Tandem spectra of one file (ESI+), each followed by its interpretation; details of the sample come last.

{"spectrum_id": 1, "precursor_mz": 876.8031, "z": "1+", "x": [95.086,97.101,109.101,121.101,135.117,265.253,575.504,576.508,577.519,578.523,579.529,602.523,603.535,605.547], "i": [78,35,49,44,35,52,45,44,999,25,34,27,554,31], "ann": ["C7H11+","","C8H13+","","","C18H33O+","C37H67O4+","","C37H69O4+","","","","C39H71O4+",""]}
triacylglycerol; TG 52:2; C55H102O6; [M+NH4]+. It comes off at 13.9 min. CE 35.

{"spectrum_id": 2, "precursor_mz": 848.7695, "z": "1+", "x": [93.070,95.085,97.101,107.085,109.101,111.117,121.101,123.117,135.117,149.133,237.221,239.237,265.253,547.473,548.476,549.489,550.491,551.503,575.504,576.507,577.519,603.535], "i": [29,116,39,31,64,24,57,43,62,30,25,22,45,29,26,999,29,154,805,33,496,194], "ann": ["","C7H11+","","","C8H13+","","","C9H15+","","","","","C18H33O+","","","C35H65O4+","","C35H67O4+","C37H67O4+","","C37H69O4+","C39H71O4+"]}
Level 3: TG 50:2 | C53H98O6 | [M+NH4]+. Sum composition; the individual chains are not resolved. It comes off at 14.0 min. CE 35.

{"spectrum_id": 3, "precursor_mz": 902.8158, "z": "1+", "x": [95.085,97.101,109.101,121.101,135.117,149.133,247.243,264.953,265.253,402.374,601.520,602.522,603.535,605.549,614.708], "i": [56,28,39,33,48,24,27,22,72,23,70,30,999,45,26], "ann": ["C7H11+","","","","","","","","C18H33O+","","C39H69O4+","","C39H71O4+","C39H73O4+",""]}
[M+NH4]+ of TG 54:3, C57H104O6 (rule-based lipid annotation). It comes off at 14.0 min. CE 35.

{"spectrum_id": 4, "precursor_mz": 848.7690, "z": "1+", "x": [95.085,97.101,107.085,109.101,121.101,135.117,145.953,149.132,153.091,265.253,287.072,547.475,548.478,549.488,551.503,574.495,575.504,577.520,603.535,633.058], "i": [112,32,37,65,64,69,24,37,22,47,25,39,31,999,134,30,839,648,184,31], "ann": ["C7H11+","","","C8H13+","","","","","","C18H33O+","","","","C35H65O4+","C35H67O4+","","C37H67O4+","C37H69O4+","C39H71O4+",""]}
triacylglycerol; TG 50:2; C53H98O6; [M+NH4]+. Sum composition; the individual chains are not resolved. It comes off at 14.0 min. CE 35.

{"spectrum_id": 5, "precursor_mz": 870.7558, "z": "1+", "x": [95.085,103.989,107.085,108.144,140.896,153.918,185.798,220.194,245.229,298.893,332.926,336.920,383.369,412.214,418.287,456.951,573.488,575.505,597.490,599.505,711.954], "i": [217,80,101,79,111,112,109,117,134,116,129,124,154,153,156,138,999,235,248,363,156], "ann": ["C7H11+","","C8H11+","","","","","","","","","","C28H47+","","C29H38O2+•","","C37H65O4+","C37H67O4+","C39H65O4+","C39H67O4+",""]}
[M+NH4]+ of TG 52:5, C55H96O6 (rule-based lipid annotation). Only the total of carbons and double bonds is known. It comes off at 14.0 min. CE 35.

{"spectrum_id": 6, "precursor_mz": 846.7559, "z": "1+", "x": [93.070,95.085,97.101,107.086,109.101,121.101,123.117,135.117,137.133,149.133,237.221,263.237,265.253,311.259,547.398,547.473,549.489,573.489,575.504,601.520,603.536,829.729], "i": [100,245,84,66,136,139,49,121,33,49,50,49,35,30,69,900,819,561,999,301,198,40], "ann": ["C7H9+","C7H11+","C7H13+","C8H11+","C8H13+","","C9H15+","","","C11H17+","C16H29O+","C18H31O+","","","","C35H63O4+","C35H65O4+","C37H65O4+","C37H67O4+","C39H69O4+","C39H71O4+",""]}
Level 3: TG 50:3 | C53H96O6 | [M+NH4]+. It comes off at 14.1 min. CE 35.

{"spectrum_id": 7, "precursor_mz": 876.8007, "z": "1+", "x": [93.070,95.085,97.101,109.101,121.101,133.086,135.116,177.112,265.252,575.503,576.509,577.519,578.521,579.528,602.523,603.535,605.549,859.633], "i": [21,64,34,39,38,78,54,34,61,45,53,999,33,46,29,548,31,35], "ann": ["","C7H11+","","","","","","","C18H33O+","C37H67O4+","","C37H69O4+","","","","C39H71O4+","",""]}
Level 3: TG 52:2 | C55H102O6 | [M+NH4]+. Only the total of carbons and double bonds is known. It comes off at 14.1 min. CE 35.

{"spectrum_id": 8, "precursor_mz": 902.8184, "z": "1+", "x": [93.070,95.085,97.101,109.101,121.101,133.086,135.117,149.132,265.253,339.290,575.504,601.520,602.523,603.535,604.540,605.548], "i": [24,61,23,35,43,23,47,20,57,21,22,66,43,999,22,69], "ann": ["","C7H11+","","","","","","","C18H33O+","","","C39H69O4+","","C39H71O4+","","C39H73O4+"]}
triacylglycerol; TG 54:3; C57H104O6; [M+NH4]+. Sum composition; the individual chains are not resolved. It comes off at 14.1 min. CE 35.

{"spectrum_id": 9, "precursor_mz": 848.7702, "z": "1+", "x": [93.070,95.085,97.101,109.101,121.101,123.117,135.117,149.132,237.221,265.253,547.473,548.476,549.488,550.491,551.503,575.504,576.508,577.519,603.535], "i": [29,114,40,67,58,37,53,30,30,52,43,30,999,37,137,885,41,551,206], "ann": ["","C7H11+","C7H13+","C8H13+","","","","","","C18H33O+","C35H63O4+","","C35H65O4+","","C35H67O4+","C37H67O4+","","C37H69O4+","C39H71O4+"]}
Lipid: TG 50:2 (C53H98O6, [M+NH4]+). Only the total of carbons and double bonds is known. It comes off at 14.1 min. CE 35.

{"spectrum_id": 10, "precursor_mz": 846.7555, "z": "1+", "x": [93.070,95.085,97.101,107.085,109.101,121.101,123.117,135.117,137.132,149.132,227.128,237.221,263.237,265.253,339.290,547.398,547.473,549.489,573.489,575.504,601.520,603.536], "i": [56,180,58,46,101,105,60,86,36,46,33,68,48,56,34,54,810,723,530,999,270,177], "ann": ["C7H9+","C7H11+","C7H13+","C8H11+","C8H13+","","C9H15+","","","C11H17+","","C16H29O+","C18H31O+","C18H33O+","","","C35H63O4+","C35H65O4+","C37H65O4+","C37H67O4+","C39H69O4+","C39H71O4+"]}
triacylglycerol; TG 50:3; C53H96O6; [M+NH4]+. Only the total of carbons and double bonds is known. It comes off at 14.1 min. CE 35.

{"spectrum_id": 11, "precursor_mz": 848.7709, "z": "1+", "x": [93.070,95.085,97.101,109.101,121.101,123.117,135.117,239.237,265.253,521.457,549.489,550.492,551.503,575.505,576.508,577.519,578.524,579.528,605.547], "i": [22,78,29,47,38,22,28,25,29,35,105,133,508,41,96,999,66,108,62], "ann": ["","C7H11+","","C8H13+","","","","","","","C35H65O4+","","C35H67O4+","C37H67O4+","","C37H69O4+","","",""]}
[M+NH4]+ of TG 50:2, C53H98O6 (rule-based lipid annotation). It comes off at 14.1 min. CE 35.

{"spectrum_id": 12, "precursor_mz": 902.8177, "z": "1+", "x": [93.070,95.085,109.101,121.101,133.086,135.117,277.216,293.211,571.473,573.488,575.504,577.519,587.468,589.483,603.535,604.539,605.481,605.547,613.483,615.499,631.494,853.728], "i": [111,259,149,172,194,118,242,166,113,129,686,196,285,181,484,407,103,999,233,224,162,147], "ann": ["C7H9+","C7H11+","C8H13+","","","","C18H29O2+","C18H29O3+","","C37H65O4+","C37H67O4+","C37H69O4+","","C37H65O5+","C39H71O4+","","","","","","",""]}
triacylglycerol; TG 54:3; C57H104O6; [M+NH4]+. It comes off at 14.1 min. CE 35.

{"spectrum_id": 13, "precursor_mz": 928.8342, "z": "1+", "x": [95.085,107.085,109.101,121.101,277.217,577.522,599.505,601.521,603.535,611.469,613.484,615.499,629.479,629.552,631.496,631.567,646.476,812.608,840.634,877.733,893.723,910.719], "i": [307,211,206,203,469,210,598,729,452,389,534,315,765,999,281,285,210,211,189,201,183,246], "ann": ["C7H11+","C8H11+","C8H13+","","C18H29O2+","","C39H67O4+","C39H69O4+","C39H71O4+","","","C39H67O5+","","C41H73O4+","C39H67O6+","C41H75O4+","","","","","",""]}
triacylglycerol; TG 56:4; C59H106O6; [M+NH4]+. It comes off at 14.1 min. CE 35.

{"spectrum_id": 14, "precursor_mz": 902.8165, "z": "1+", "x": [95.085,97.101,107.085,109.101,121.101,133.086,135.117,149.132,265.253,339.290,575.504,601.519,602.522,603.535,604.540,605.548], "i": [62,25,20,39,47,25,50,23,47,23,22,66,54,999,20,61], "ann": ["C7H11+","","","","","","","","C18H33O+","","","C39H69O4+","","C39H71O4+","","C39H73O4+"]}
triacylglycerol; TG 54:3; C57H104O6; [M+NH4]+. Sum composition; the individual chains are not resolved. It comes off at 14.2 min. CE 35.

{"spectrum_id": 15, "precursor_mz": 848.7700, "z": "1+", "x": [93.070,95.085,97.101,107.085,109.101,121.101,123.117,135.117,149.133,237.222,265.253,313.274,547.474,548.476,549.489,550.492,551.503,574.490,575.504,576.508,577.519,603.535], "i": [43,123,44,27,70,68,33,72,29,21,42,22,28,38,999,31,140,21,853,34,518,185], "ann": ["C7H9+","C7H11+","C7H13+","","C8H13+","","","","","","C18H33O+","","","","C35H65O4+","","C35H67O4+","","C37H67O4+","","C37H69O4+","C39H71O4+"]}
Lipid: TG 50:2 (C53H98O6, [M+NH4]+). Sum composition; the individual chains are not resolved. It comes off at 14.2 min. CE 35.

{"spectrum_id": 16, "precursor_mz": 960.8939, "z": "1+", "x": [107.085,109.101,121.101,131.085,135.117,277.216,339.291,575.503,577.520,601.520,603.535,605.551,615.498,617.509,631.567,633.580,643.530,659.598,661.469,661.614,687.629,879.742], "i": [117,357,257,131,232,324,130,336,679,302,971,485,791,130,290,211,290,546,138,999,595,192], "ann": ["C8H11+","C8H13+","","C10H11+","","C18H29O2+","C24H37N+•","C37H67O4+","C37H69O4+","","C39H71O4+","C39H73O4+","","","C41H75O4+","C41H77O4+","","C43H79O4+","","C43H81O4+","C45H83O4+",""]}
Ion formula probably C61H118NO6+. It comes off at 14.2 min. CE 35.

{"spectrum_id": 17, "precursor_mz": 902.8160, "z": "1+", "x": [95.085,97.101,109.101,121.101,123.117,135.117,247.242,265.253,339.290,601.520,602.523,603.535,604.539,605.547], "i": [57,28,37,36,20,31,24,45,28,58,45,999,24,67], "ann": ["C7H11+","","","","","","","C18H33O+","","C39H69O4+","","C39H71O4+","",""]}
Level 3: TG 54:3 | C57H104O6 | [M+NH4]+. Only the total of carbons and double bonds is known. It comes off at 14.2 min. CE 35.

{"spectrum_id": 18, "precursor_mz": 848.7692, "z": "1+", "x": [95.085,109.883,149.009,150.821,168.875,219.885,338.336,420.699,549.489,575.504,577.518,624.782,668.967], "i": [370,261,387,310,326,362,428,581,919,999,797,473,390], "ann": ["C7H11+","","","","","","","","C35H65O4+","C37H67O4+","C37H69O4+","",""]}
Lipid: TG 50:2 (C53H98O6, [M+NH4]+). Only the total of carbons and double bonds is known. It comes off at 14.3 min. CE 35.

{"spectrum_id": 19, "precursor_mz": 846.7560, "z": "1+", "x": [89.060,95.085,97.101,109.101,121.101,122.104,133.086,135.117,166.918,330.296,374.969,401.820,510.512,547.472,549.489,573.488,575.503,601.522,603.535,606.401,713.830,820.781], "i": [99,209,71,112,97,50,64,100,83,67,82,82,81,772,715,419,999,299,210,97,82,83], "ann": ["","C7H11+","C7H13+","C8H13+","","","","","","","","","","C35H63O4+","C35H65O4+","C37H65O4+","C37H67O4+","C39H69O4+","C39H71O4+","","",""]}
[M+NH4]+ of TG 50:3, C53H96O6 (rule-based lipid annotation). It comes off at 14.3 min. CE 35.

{"spectrum_id": 20, "precursor_mz": 960.8940, "z": "1+", "x": [97.101,107.085,109.101,121.101,135.117,186.126,236.175,265.253,286.257,328.069,378.917,392.150,577.520,603.535,605.549,631.567,633.583,640.788,659.597,661.613,687.629,689.637], "i": [41,22,70,41,30,24,20,43,20,23,21,21,86,462,85,77,104,22,98,999,68,26], "ann": ["C7H13+","","C8H13+","","","","","C18H33O+","","","","","C37H69O4+","C39H71O4+","C39H73O4+","C41H75O4+","C41H77O4+","","C43H79O4+","C43H81O4+","C45H83O4+",""]}
Level 3: TG 58:2 | C61H114O6 | [M+NH4]+. Only the total of carbons and double bonds is known. It comes off at 14.3 min. CE 35.

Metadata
Species: Homo sapiens
MS platform: Obitrap ID-X Tribrid
Clinical group: deceased body donor
Material: tibial bone
Decomposition stage: Fresh
Method: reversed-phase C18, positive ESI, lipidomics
Time: 2-10 days (fresh, pre-placement)
Title: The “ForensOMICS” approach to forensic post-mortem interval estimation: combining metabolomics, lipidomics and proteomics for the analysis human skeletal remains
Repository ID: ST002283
